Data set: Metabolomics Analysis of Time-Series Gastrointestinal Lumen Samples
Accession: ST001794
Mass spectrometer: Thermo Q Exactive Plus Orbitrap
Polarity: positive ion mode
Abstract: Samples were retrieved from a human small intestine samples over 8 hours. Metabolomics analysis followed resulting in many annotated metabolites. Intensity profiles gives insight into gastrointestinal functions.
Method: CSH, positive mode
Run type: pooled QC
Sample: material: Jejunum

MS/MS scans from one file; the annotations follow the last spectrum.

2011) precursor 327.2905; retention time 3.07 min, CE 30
71.0858: 0.182 C5H11+, 81.0702: 0.074 C6H9+, 83.0858: 0.079 C6H11+, 85.1015: 0.154 C6H13+, 89.0600: 0.018, 95.0859: 0.133 C7H11+, 97.1015: 0.062 C7H13+, 99.1172: 0.011 C7H15+, 103.0757: 0.022 C5H11O2+, 109.1016: 0.078 C8H13+, 111.1171: 0.023 C8H15+, 123.1173: 0.035 C9H15+, 137.1331: 0.014 C10H17+, 253.2534: 0.035 C17H33O+, 271.2639: 0.057 C17H35O2+, 327.2906: 1.000 C20H39O3+ (precursor)
2081) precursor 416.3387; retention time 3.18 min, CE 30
81.0701: 0.098 C6H9+, 83.0858: 0.112 C6H11+, 95.0858: 0.123 C7H11+, 97.1016: 0.092 C7H13+, 109.1016: 0.067 C8H13+, 111.1172: 0.040 C8H15+, 117.0550: 0.696 C5H9O3+, 121.1016: 0.083 C9H13+, 135.1173: 0.076 C10H15+, 247.2430: 0.044, 265.2538: 0.082 C18H33O+, 339.2906: 0.260 C21H39O3+, 381.3012: 1.000 C23H41O4+
2082) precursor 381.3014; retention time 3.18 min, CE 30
71.0857: 0.033 C5H11+, 79.0545: 0.055 C6H7+, 81.0701: 0.236 C6H9+, 83.0858: 0.254 C6H11+, 85.0651: 0.018 C5H9O+, 85.1014: 0.024 C6H13+, 93.0702: 0.083 C7H9+, 95.0858: 0.298 C7H11+, 97.0652: 0.020 C6H9O+, 97.1015: 0.187 C7H13+, 99.0807: 0.015 C6H11O+, 107.0859: 0.066 C8H11+, 109.1015: 0.167 C8H13+, 111.0808: 0.022 C7H11O+, 111.1171: 0.070 C8H15+, 117.0550: 0.028 C5H9O3+, 121.1015: 0.176 C9H13+, 123.1172: 0.055 C9H15+, 125.0969: 0.013 C8H13O+, 125.1329: 0.015 C9H17+, 135.1172: 0.154 C10H15+, 137.1329: 0.024 C10H17+, 139.1121: 0.018 C9H15O+, 149.1330: 0.068 C11H17+, 151.1487: 0.024 C11H19+, 153.1280: 0.013 C10H17O+, 163.1487: 0.025 C12H19+, 165.1643: 0.021 C12H21+, 177.1645: 0.012 C13H21+, 247.2429: 0.067 C18H31+, 265.2536: 0.157 C18H33O+, 381.3010: 1.000 C23H41O4+ (precursor)
2091) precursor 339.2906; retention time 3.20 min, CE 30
71.0495: 0.008 C4H7O+, 71.0858: 0.037 C5H11+, 79.0545: 0.030 C6H7+, 81.0701: 0.137 C6H9+, 83.0858: 0.178 C6H11+, 85.0650: 0.011 C5H9O+, 85.1014: 0.028 C6H13+, 93.0702: 0.052 C7H9+, 95.0858: 0.162 C7H11+, 97.0652: 0.027 C6H9O+, 97.1015: 0.130 C7H13+, 99.0807: 0.011 C6H11O+, 107.0859: 0.043 C8H11+, 109.1016: 0.088 C8H13+, 111.0808: 0.024 C7H11O+, 111.1172: 0.045 C8H15+, 121.1016: 0.097 C9H13+, 123.1172: 0.033 C9H15+, 125.0966: 0.016 C8H13O+, 125.1328: 0.007 C9H17+, 135.1173: 0.082 C10H15+, 137.1329: 0.012 C10H17+, 139.1125: 0.017 C9H15O+, 149.1331: 0.045 C11H17+, 151.1486: 0.012 C11H19+, 153.1281: 0.013 C10H17O+, 163.1485: 0.017 C12H19+, 165.1646: 0.011 C12H21+, 177.1640: 0.009 C13H21+, 191.1804: 0.008 C14H23+, 247.2431: 0.040 C18H31+, 265.2538: 0.053 C18H33O+, 339.2905: 1.000 C21H39O3+ (precursor)
2092) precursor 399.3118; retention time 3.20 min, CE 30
81.0702: 0.118 C6H9+, 83.0857: 0.139 C6H11+, 95.0858: 0.136 C7H11+, 97.1015: 0.108 C7H13+, 109.1015: 0.083 C8H13+, 111.1171: 0.046 C8H15+, 117.0550: 1.000 C5H9O3+, 121.1015: 0.093 C9H13+, 135.1172: 0.083 C10H15+, 149.1334: 0.046 C11H17+, 247.2425: 0.063 C18H31+, 265.2537: 0.138 C18H33O+, 339.2904: 0.332 C21H39O3+, 381.3010: 0.552 C23H41O4+, 399.3109: 0.043 C23H43O5+ (precursor)
2144) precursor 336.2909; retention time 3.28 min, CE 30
196.9770: 0.048, 206.1159: 0.047, 220.1317: 0.074, 238.2531: 0.061 C16H32N+, 250.2532: 0.092 C17H32N+, 306.2802: 1.000 C20H36NO+, 336.2913: 0.840 C21H38NO2+ (precursor)
2206) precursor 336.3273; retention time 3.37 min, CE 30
80.9483: 0.134, 81.0700: 0.573 C6H9+, 83.0861: 0.604 C6H11+, 93.0703: 0.080 C7H9+, 95.0857: 0.599 C7H11+, 97.1014: 0.508 C7H13+, 109.1019: 0.478 C8H13+, 114.0920: 0.097 C6H12NO+, 121.1013: 0.287 C9H13+, 123.1170: 0.280 C9H15+, 133.1016: 0.146 C10H13+, 135.1174: 0.262 C10H15+, 137.1327: 0.112 C10H17+, 147.1174: 0.108 C11H15+, 149.1331: 0.149 C11H17+, 153.0688: 0.065, 170.9919: 0.065, 205.1944: 0.089, 301.2903: 0.521 C22H37+, 319.3010: 1.000 C22H39O+, 336.3284: 0.802 C22H42NO+ (precursor)
2290) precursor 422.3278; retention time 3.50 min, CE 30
71.0859: 0.154 C5H11+, 149.0239: 1.000 C8H5O3+, 167.0345: 0.198 C8H7O4+
2297) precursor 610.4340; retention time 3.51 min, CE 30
97.1016: 0.043 C7H13+, 111.1173: 0.043 C8H15+, 141.0187: 0.068 C6H5O4+, 151.0760: 1.000 C9H11O2+, 175.0760: 0.070 C11H11O2+, 217.0867: 0.044 C13H13O3+, 417.3742: 0.258 C28H49O2+, 482.3786: 0.065
2304) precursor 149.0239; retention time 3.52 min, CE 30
93.0337: 0.029 C6H5O+, 111.0440: 0.014, 121.0291: 0.250 C7H5O2+, 121.0397: 0.041, 149.0240: 1.000 C8H5O3+ (precursor)
2311) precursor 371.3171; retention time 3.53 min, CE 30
71.0858: 0.187 C5H11+, 83.0495: 0.054, 101.0601: 0.491 C5H9O2+, 111.0445: 0.470 C6H7O2+, 129.0551: 0.858 C6H9O3+, 147.0658: 1.000 C6H11O4+
2320) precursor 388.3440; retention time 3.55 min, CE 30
71.0859: 0.199 C5H11+, 89.0603: 0.046, 101.0602: 0.287 C5H9O2+, 111.0444: 0.327 C6H7O2+, 129.0551: 0.716 C6H9O3+, 147.0657: 1.000 C6H11O4+, 259.1912: 0.053 C14H27O4+, 262.9222: 0.058, 304.1677: 0.060, 322.9060: 0.043
2321) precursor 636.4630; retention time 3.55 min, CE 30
86.0968: 0.084 C5H12N+, 125.0003: 0.042 C2H6O4P+, 184.0741: 1.000 C5H15NO4P+, 636.4653: 0.043 C33H67NO8P+ (precursor)
2326) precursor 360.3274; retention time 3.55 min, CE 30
107.0735: 0.019, 122.0969: 0.334 C8H12N+, 360.3272: 1.000 C24H42NO+ (precursor)
2437) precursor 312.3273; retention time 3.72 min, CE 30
88.1122: 0.005 C5H14N+, 116.1073: 0.006 C6H14NO+, 150.0181: 0.005, 234.8959: 0.006, 312.3273: 1.000 C20H42NO+ (precursor)
2451) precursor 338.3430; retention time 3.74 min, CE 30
71.0858: 0.118 C5H11+, 81.0702: 0.146 C6H9+, 83.0858: 0.295 C6H11+, 85.1015: 0.084 C6H13+, 86.0602: 0.037 C4H8NO+, 93.0701: 0.050 C7H9+, 95.0859: 0.174 C7H11+, 97.0653: 0.078 C6H9O+, 97.1015: 0.293 C7H13+, 100.0760: 0.084 C5H10NO+, 107.0860: 0.053 C8H11+, 109.1016: 0.122 C8H13+, 111.0809: 0.079 C7H11O+, 111.1173: 0.143 C8H15+, 114.0917: 0.111 C6H12NO+, 121.1017: 0.103 C9H13+, 123.1172: 0.064 C9H15+, 125.0966: 0.052 C8H13O+, 125.1328: 0.047 C9H17+, 128.1075: 0.081 C7H14NO+, 135.1173: 0.134 C10H15+, 137.1326: 0.039 C10H17+, 139.1123: 0.043 C9H15O+, 142.1230: 0.046 C8H16NO+, 149.1329: 0.097 C11H17+, 153.1278: 0.032 C10H17O+, 156.1391: 0.036 C9H18NO+, 163.1486: 0.065 C12H19+, 170.1546: 0.029 C10H20NO+, 177.1643: 0.041 C13H21+, 184.1705: 0.034 C11H22NO+, 198.1857: 0.027 C12H24NO+, 256.2644: 0.029 C16H34NO+, 303.3055: 0.191 C22H39+, 321.3166: 0.289 C22H41O+, 338.3428: 1.000 C22H44NO+ (precursor)
2456) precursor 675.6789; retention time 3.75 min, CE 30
71.0858: 0.064 C5H11+, 81.0701: 0.093 C6H9+, 83.0858: 0.161 C6H11+, 85.1015: 0.041 C6H13+, 95.0859: 0.111 C7H11+, 97.0651: 0.043 C6H9O+, 97.1016: 0.166 C7H13+, 100.0761: 0.048 C5H10NO+, 109.1016: 0.082 C8H13+, 111.0807: 0.043 C7H11O+, 111.1172: 0.101 C8H15+, 114.0919: 0.060 C6H12NO+, 121.1017: 0.060 C9H13+, 123.1172: 0.043 C9H15+, 128.1074: 0.045 C7H14NO+, 135.1173: 0.083 C10H15+, 149.1329: 0.066 C11H17+, 163.1491: 0.044 C12H19+, 303.3057: 0.129 C22H39+, 321.3164: 0.225 C22H41O+, 338.3430: 1.000 C22H44NO+
2461) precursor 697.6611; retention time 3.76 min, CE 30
360.3249: 1.000 C22H43NNaO+

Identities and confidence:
2011 (327.2905): The ion is C20H39O3+.
2081 (416.3387): Ion formula probably C23H46NO5+.
2082 (381.3014): The ion is C23H41O4+. Class: Glycerolipids.
2091 (339.2906): The ion is C21H39O3+. Possibly formed in the source. Estimated probability 1.00.
2092 (399.3118): Ion formula probably C23H43O5+.
2144 (336.2909): The ion is C21H38NO2+.
2206 (336.3273): The ion is C22H42NO+.
2290 (422.3278): C25H44NO4+; most likely C25H40O4 as [M+NH4]+. No structure assigned.
2297 (610.4340): The ion is C34H60NO8+. Estimated probability 1.00.
2304 (149.0239): The ion is C8H5O3+. Possibly formed in the source.
2311 (371.3171): [M+H]+, C22H42O4, O=C(CCCCC(=O)OCC(CC)CCCC)OCC(CC)CCCC, Di(2-ethylhexyl) adipate [level 2]
2320 (388.3440): The ion is C22H46NO4+.
2321 (636.4630): Lipid PC 25:0 (C33H66NO8P, [M+H]+); chains and positions are not fixed. Estimated probability 0.99.
2326 (360.3274): C24H42NO+; most likely C24H41NO as [M+H]+. No structure assigned.
Ranked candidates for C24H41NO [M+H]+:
- 10% N-(2,6-dimethylphenyl)hexadecanamide, CCCCCCCCCCCCCCCC(=O)Nc1c(C)cccc1C
- 9% N-(4-ethylphenyl)hexadecanamide, CCCCCCCCCCCCCCCC(=O)Nc1ccc(CC)cc1
- 81% not listed
2437 (312.3273): The ion is C20H42NO+. Estimated probability 0.96.
2451 (338.3430): The ion is C22H44NO+. Possibly formed in the source.
2456 (675.6789): The ion is C44H87N2O2+. Class: Fatty Acyls.
2461 (697.6611): The ion is C44H86N2NaO2+. This ion alone may not settle the call.
